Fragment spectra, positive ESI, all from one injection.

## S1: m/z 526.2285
# HIGH
317.1380 [C18H21O5+], 163.0753 [C10H11O2+], 137.0597 [C8H9O2+]
# MID
299.1275 [C18H19O4+], 189.0912 [C12H13O2+], 151.0753 [C9H11O2+], 207.1015 [C12H15O3+], 175.0762 [C11H11O2+], 273.1116 [C16H17O4+]
# LOW
271.0974 [C16H15O4+], 335.1528, 335.1945, 82.9191, 193.0859, 329.1345, 423.9815, 285.1132, 149.0607 [C9H9O2+], 111.1365, 65.0904
ID: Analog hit: a known compound | COc1ccc(C2Oc3c(OC)cc(CCCO)cc3C2COC2OC(CO)C(O)C(O)C2O)cc1OC | [M+NH4]+ | delta -28.0313 | -C2H4. Likely C25H32O11, observed as [M+NH4]+. The scaffold is a hypothesis. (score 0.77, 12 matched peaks). Observed at 4.1 min.

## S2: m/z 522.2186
# HIGH
175.0600 [C7H11O5+], 115.0392 [C5H7O3+]
# MID
97.0287 [C5H5O2+], 247.0959 [C14H15O4+]
# LOW
193.0859 [C11H13O3+], 85.0288 [C4H5O2+], 127.0390 [C6H7O3+], 151.0747 [C9H11O2+], 157.0496, 55.0186, 179.0703, 307.1175
ID: Ion C22H36NO13+, likely [M+NH4]+ of C22H32O13; structure open. Observed at 4.3 min.

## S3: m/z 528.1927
# HIGH
109.0287 [C6H5O2+], 127.0391 [C6H7O3+], 187.0600 [C8H11O5+]
# MID
169.0495 [C8H9O4+], 247.0810 [C10H15O7+], 229.0706 [C10H13O6+], 97.0289 [C5H5O2+], 81.0339 [C5H5O+]
# LOW
335.0972 [C13H19O10+], 335.1361, 85.0289 [C4H5O2+], 139.0384 [C7H7O3+], 99.0446 [C5H7O2+], 335.2247, 82.9034, 69.0341, 53.0393, 54.9947
ID: Ion C20H34NO15+, likely [M+NH4]+ of C20H30O15; structure open. Likely class: Carboxylic acids and derivatives. Observed at 4.4 min.

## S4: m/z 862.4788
# HIGH
485.3259 [C30H45O5+]
# MID
467.3161 [C30H43O4+], 455.3147 [C29H43O4+], 85.0289 [C4H5O2+], 449.3091, 647.3786, 145.0499 [C6H9O4+], 503.3362 [C30H47O6+], 201.1637 [C15H21+], 421.3105 [C29H41O2+]
# LOW
403.3009 [C29H39O+], 247.1695 [C16H23O2+], 203.1786 [C15H23+], 187.1481 [C14H19+], 437.3044 [C29H41O3+], 189.1644 [C14H21+], 189.1269 [C13H17O+], 127.0390 [C6H7O3+], 203.1438 [C14H19O+], 173.1329 [C13H17+], 217.1580 [C15H21O+], 199.1481 [C15H19+], 439.3227 [C29H43O3+], 219.1390 [C14H19O2+], 249.1479 [C15H21O3+], 405.3163 [C29H41O+], 185.1320 [C14H17+], 221.1539 [C14H21O2+], 521.3464 [C30H49O7+], 245.1545 [C16H21O2+], 736.9589, 213.1641, 149.0950, 205.1574, 63.0807, 79.9165
ID: Ion C42H72NO17+, likely [M+NH4]+ of C42H68O17; structure open. Observed at 4.7 min.
Candidates for C42H68O17 [M+NH4]+, with the chance of each: 0.18 CC1(C)CCC2(C(=O)O)C(O)CC3(C)C(=CCC4C5(C)CC(O)C(OC6OC(CO)C(O)C(O)C6OC6OC(CO)C(O)C(O)C6O)C(CO)(CO)C5CCC43C)C2C1 | 0.82 other

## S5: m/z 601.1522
# HIGH
601.1516 [precursor]
# MID
167.0701 [C9H11O3+], 331.0989 [C12H20NaO9+]
# LOW
168.0735, 293.0407, 211.0956 [C11H15O4+], 354.4069, 239.0915 [C12H15O5+], 129.0553 [C6H9O3+], 101.9591
ID: Ion C27H30NaO14+, likely [M+Na]+ of C27H30O14; structure open. Observed at 4.7 min.
Candidates for C27H30O14 [M+Na]+, with the chance of each: 0.32 Cc1c(OC2OC(CO)C(O)C(O)C2OC2OC(C)C(O)C(O)C2O)cc2c(c1O)C(=O)c1ccc(O)cc1C2=O | 0.68 other

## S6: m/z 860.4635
# HIGH
455.3152 [C29H43O4+], 145.0495 [C6H9O4+], 85.0289 [C4H5O2+], 473.3263 [C29H45O5+], 437.3046 [C29H41O3+], 127.0390 [C6H7O3+], 163.0598 [C6H11O5+]
# MID
391.2983 [C28H39O+], 409.3093 [C28H41O2+], 187.1480 [C14H19+], 97.0287 [C5H5O2+], 201.1638 [C15H21+], 419.2943 [C29H39O2+], 483.3126 [C30H43O5+], 235.1326 [C14H19O3+], 501.3206 [C30H45O6+], 342.1400 [C12H24NO10+], 325.1116 [C12H21O10+]
# LOW
259.1697 [C17H23O2+], 191.1431 [C13H19O+], 180.0869 [C6H14NO5+], 189.1640 [C14H21+], 411.3275 [C28H43O2+], 393.3151 [C28H41O+], 249.1478 [C15H21O3+], 119.0855 [C9H11+], 247.1685 [C16H23O2+], 217.1585 [C15H21O+], 173.1327 [C13H17+], 175.1482 [C13H19+], 109.0288 [C6H5O2+], 373.2884 [C28H37+], 203.1790 [C15H23+], 427.3215 [C28H43O3+], 205.1586 [C14H21O+], 519.3314 [C30H47O7+]
ID: Ion C42H70NO17+, likely [M+NH4]+ of C42H66O17; structure open. Likely class: Prenol lipids. Observed at 4.8 min.

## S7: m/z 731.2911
# HIGH
163.0752 [C10H11O2+], 359.1486 [C20H23O6+]
# MID
131.0492 [C9H7O+], 219.1016 [C13H15O3+], 327.1230 [C19H19O5+], 335.1775, 207.1015 [C12H15O3+], 167.0704 [C9H11O3+], 137.0592 [C8H9O2+]
# LOW
163.0386 [C9H7O3+], 335.2139, 189.0918 [C12H13O2+], 335.1409, 371.1454, 153.0546 [C8H9O3+], 285.7166, 355.1541 [C21H23O5+], 639.0942, 161.0598 [C10H9O2+], 297.2223 [C21H29O+], 583.7109, 179.0692, 455.6677, 126.9084
ID: Ion formula C37H47O15+; adduct and structure open. Observed at 4.9 min.

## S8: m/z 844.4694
# HIGH
145.0496 [C6H9O4+], 85.0289 [C4H5O2+], 163.0602 [C6H11O5+], 467.3134, 127.0390 [C6H7O3+], 485.3258 [C30H45O5+]
# MID
439.3216 [C29H43O3+], 421.3105 [C29H41O2+], 449.3055 [C30H41O3+], 97.0287 [C5H5O2+], 325.1132 [C12H21O10+], 342.1382 [C12H24NO10+], 187.1484, 180.0871 [C6H14NO5+], 201.1636
# LOW
457.3311 [C29H45O4+], 403.3000, 203.1788, 441.3323, 221.1534 [C14H21O2+], 423.3291, 219.1371, 247.1698 [C16H23O2+], 189.1633, 405.3211, 217.1578, 161.1327, 109.0288, 189.1282, 177.1626, 163.1484, 173.1325, 235.1691, 249.1477, 175.1475, 145.1020
ID: C42H66O16, [M+NH4]+: CC1CCC2(C(=O)OC3OC(COC4OC(CO)C(O)C(O)C4O)C(O)C(O)C3O)CCC3(C)C(=CCC4C5(C)CCC(O)C(C)(C(=O)O)C5CCC43C)C2C1(C)O or an isomer (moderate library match). Compound class: Prenol lipids. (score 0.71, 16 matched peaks). Observed at 4.9 min.

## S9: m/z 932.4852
# HIGH
127.0391 [C6H7O3+], 105.0185 [C3H5O4+], 231.0495 [C9H11O7+], 451.3214 [C30H43O3+], 85.0289 [C4H5O2+], 145.0494 [C6H9O4+], 205.1587 [C14H21O+], 469.3310 [C30H45O4+], 405.3152 [C29H41O+], 187.1478 [C14H19+], 201.1634 [C15H21+], 441.3359 [C29H45O3+], 423.3257 [C29H43O2+]
# MID
109.0287 [C6H5O2+], 249.0602 [C9H13O8+], 433.3098 [C30H41O2+], 428.1393 [C15H26NO13+], 213.0392 [C9H9O6+], 175.1482 [C13H19+], 189.1641 [C14H21+], 173.1323 [C13H17+], 87.0080 [C3H3O3+], 213.1643 [C16H21+], 159.0286 [C6H7O5+], 97.0289 [C5H5O2+], 217.1587 [C15H21O+], 177.1632 [C13H21+], 199.1479 [C15H19+], 393.3142 [C28H41O+]
# LOW
221.1542 [C14H21O2+], 191.1435 [C13H19O+], 219.1745 [C15H23O+], 185.1315, 203.1804 [C15H23+], 247.1707 [C16H23O2+], 95.0860 [C7H11+]
ID: Ion C45H74NO19+, likely [M+NH4]+ of C45H70O19; structure open. Observed at 5.0 min.

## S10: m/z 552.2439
# HIGH
147.0439 [C9H7O2+]
# MID
309.0966 [C15H17O7+], 165.0545 [C9H9O3+]
# LOW
291.0859 [C15H15O6+]
ID: Ion C27H38NO11+, likely [M+NH4]+ of C27H34O11; structure open. Observed at 5.3 min.
Candidates for C27H34O11 [M+NH4]+, with the chance of each: 0.15 O=C(O)CC1CCC(=O)C1CC=CCCOC1OC(COC(=O)C=Cc2ccc(O)cc2)C(O)C(O)C1O (in silico) | 0.85 other

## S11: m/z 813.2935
# HIGH
813.2931 [precursor], 651.2393 [C33H40NaO12+]
# MID
379.1354 [C17H24NaO8+], 440.1461
# LOW
395.1312 [C17H24NaO9+], 365.1209 [C16H22NaO8+], 189.0521 [C9H10NaO3+], 453.3339, 439.1358 [C22H24NaO8+], 651.1371, 453.1526, 145.0493 [C6H9O4+], 201.1644 [C15H21+], 219.1740 [C15H23O+], 747.5076, 572.1643, 594.7654, 83.0669
ID: Ion C39H50NaO17+, likely [M+Na]+ of C39H50O17; structure open. Likely class: Lignan glycosides. Observed at 5.4 min.
Candidates for C39H50O17 [M+Na]+, with the chance of each: 0.09 COc1cc(C2OCC3C(c4cc(OC)c(OC(CO)Cc5cc(OC)c(OC6OC(CO)C(O)C(O)C6O)c(OC)c5)c(OC)c4)OCC23)cc(OC)c1O (in silico) | 0.06 COc1cc(C2OCC3C(c4cc(OC)c(OC(CO)Cc5ccc(OC)c(OC6OC(CO)C(O)C(O)C6O)c5OC)c(OC)c4)OCC23)cc(OC)c1O (in silico) | 0.04 COc1cc(C2OCC3C(c4cc(OC)c(OC(C)C(O)c5cc(OC)c(OC6OC(CO)C(O)C(O)C6O)c(OC)c5)c(OC)c4)OCC23)cc(OC)c1O (in silico) | 0.81 other

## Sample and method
Organism or sample type: Pycnanthemum tenuifolium
Acquired on: Orbitrap Fusion
Run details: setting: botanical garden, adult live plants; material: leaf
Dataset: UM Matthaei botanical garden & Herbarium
